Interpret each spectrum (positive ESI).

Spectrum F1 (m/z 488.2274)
334.265: 19% C20H33FN3+
335.268: 4%
370.243: 100% C18H33FN5S+
371.247: 23%
372.241: 28% C20H35KN3O+
373.244: 5%
406.221: 2%
416.272: 5%
452.250: 17%
453.253: 4%
454.248: 5%
Annotation?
The ion is best explained as C23H36FKN5OS+. Eluted at 4.1 min.

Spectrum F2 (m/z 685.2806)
163.089: 7% C6H15N2OS+
164.086: 72% C5H14N3OS+
276.146: 28%
304.142: 30%
355.060: 13%
374.260: 24%
593.231: 76%
594.232: 29%
595.231: 30%
596.230: 11%
621.224: 27% C32H32F3N6O2S+
622.227: 12%
623.225: 11% C31H33F2N6O4S+
667.268: 100% C34H38F3N6O3S+
668.273: 47%
669.268: 32%
670.270: 11%
685.278: 52% C34H40F3N6O4S+ (precursor)
Which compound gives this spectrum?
C34H40F3N6O4S+ fits the precursor and fragments; [M+H]+ of C34H39F3N6O4S. Structure not assigned. Eluted at 6.6 min.

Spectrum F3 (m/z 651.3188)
485.227: 5%
503.240: 5%
515.245: 6%
531.237: 52% C33H31N4O3+
532.243: 13%
549.248: 26% C33H33N4O4+
550.253: 28%
551.261: 5%
559.233: 34%
560.235: 12%
577.305: 11% C37H41N2O4+
591.262: 7%
605.275: 51% C36H37N4O5+
606.277: 25%
607.288: 6%
609.305: 13% C36H41N4O5+
610.313: 5% C36H42N4O5+•
651.320: 100% C38H43N4O6+ (precursor)
Best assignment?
C38H43N4O6+; most likely C38H42N4O6 as [M+H]+. No structure assigned. (p = 0.94). Eluted at 5.4 min.

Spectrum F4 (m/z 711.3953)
344.138: 2% C24H18F2+•
393.220: 2% C29H29O+
439.226: 14% C30H31O3+
440.233: 6% C30H32O3+•
621.187: 4%
621.307: 3% C40H41F2NO3+•
635.322: 2% C41H43F2NO3+•
649.393: 10%
650.395: 5%
651.384: 2% C43H52FO4+
667.406: 8% C43H53F2N2O2+
668.409: 3%
693.386: 4% C44H51F2N2O3+
695.218: 2%
695.346: 6%
696.353: 3%
709.415: 4%
711.394: 100% C44H53F2N2O4+ (precursor)
Which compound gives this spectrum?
Ion C44H53F2N2O4+; neutral C44H52F2N2O4, RDBE 19; structure open. Eluted at 4.5 min.

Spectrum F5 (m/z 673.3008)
537.225: 4%
538.227: 2%
555.234: 2% C30H34N3NaO6+•
581.216: 2%
583.268: 4% C35H36N4NaO3+
584.270: 1%
599.263: 13% C35H36N4NaO4+
600.268: 8%
601.276: 4%
602.281: 1%
609.246: 1%
627.259: 12% C36H36N4NaO5+
628.262: 5%
629.307: 2% C37H42N4NaO4+
631.254: 1% C35H36N4NaO6+
655.291: 5% C38H40N4NaO5+
656.292: 2%
673.301: 100% C38H42N4NaO6+ (precursor)
Best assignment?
C38H42N4NaO6+; most likely C38H42N4O6 as [M+Na]+. No structure assigned. (p = 0.92). Eluted at 5.9 min.

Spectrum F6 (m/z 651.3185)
485.227: 7%
515.239: 8%
516.244: 4% C37H30N3+
521.253: 5% C32H33N4O3+
531.237: 48%
532.240: 17%
533.249: 9%
549.249: 32% C33H33N4O4+
550.251: 17%
551.262: 4%
559.233: 39% C36H33NO5+•
560.235: 16%
573.252: 4%
574.255: 4%
605.274: 63% C36H37N4O5+
606.277: 24%
607.279: 6%
651.318: 100% C38H43N4O6+ (precursor)
Annotation?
C38H43N4O6+; most likely C38H42N4O6 as [M+H]+. No structure assigned. (p = 0.95). Eluted at 5.3 min.

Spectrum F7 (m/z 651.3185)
485.229: 9%
503.245: 5% C32H31N4O2+
515.243: 6%
531.238: 43% C33H31N4O3+
532.239: 17%
541.225: 4%
549.249: 33% C33H33N4O4+
550.255: 17%
559.235: 31% C36H33NO5+•
560.236: 15%
564.272: 5%
573.249: 7% C35H33N4O4+
577.303: 6%
605.276: 62% C36H37N4O5+
606.278: 34%
607.286: 6%
633.266: 6%
651.318: 100% C38H43N4O6+ (precursor)
Annotation?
C38H43N4O6+; most likely C38H42N4O6 as [M+H]+. No structure assigned. (p = 0.95). Eluted at 5.4 min.

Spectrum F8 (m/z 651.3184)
485.233: 7%
503.244: 5%
515.238: 11%
516.244: 6% C37H30N3+
521.251: 5%
531.237: 52% C30H33N3O6+•
532.241: 23%
533.247: 5%
549.248: 36% C33H33N4O4+
550.251: 22%
559.232: 35%
560.235: 16%
577.302: 6%
605.276: 61% C36H37N4O5+
606.279: 33%
607.283: 9%
609.305: 7%
651.318: 100% C38H43N4O6+ (precursor)
Best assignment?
C38H43N4O6+; most likely C38H42N4O6 as [M+H]+. No structure assigned. (p = 0.95). Eluted at 5.4 min.

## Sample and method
Organism: Moorena bouillonii
Mass spectrometer: impact HD
Latitude and longitude as deposited: 10.55 N, 72.62 E
Setting: Lakshadweep Islands
Material: cyanobacterial biomass
Shrimp association: shrimp
Extract: dichloromethane-methanol (2:1)
Project: Moorena bouillonii extracts
Tags: Cyanobacterium, Moorena bouillonii
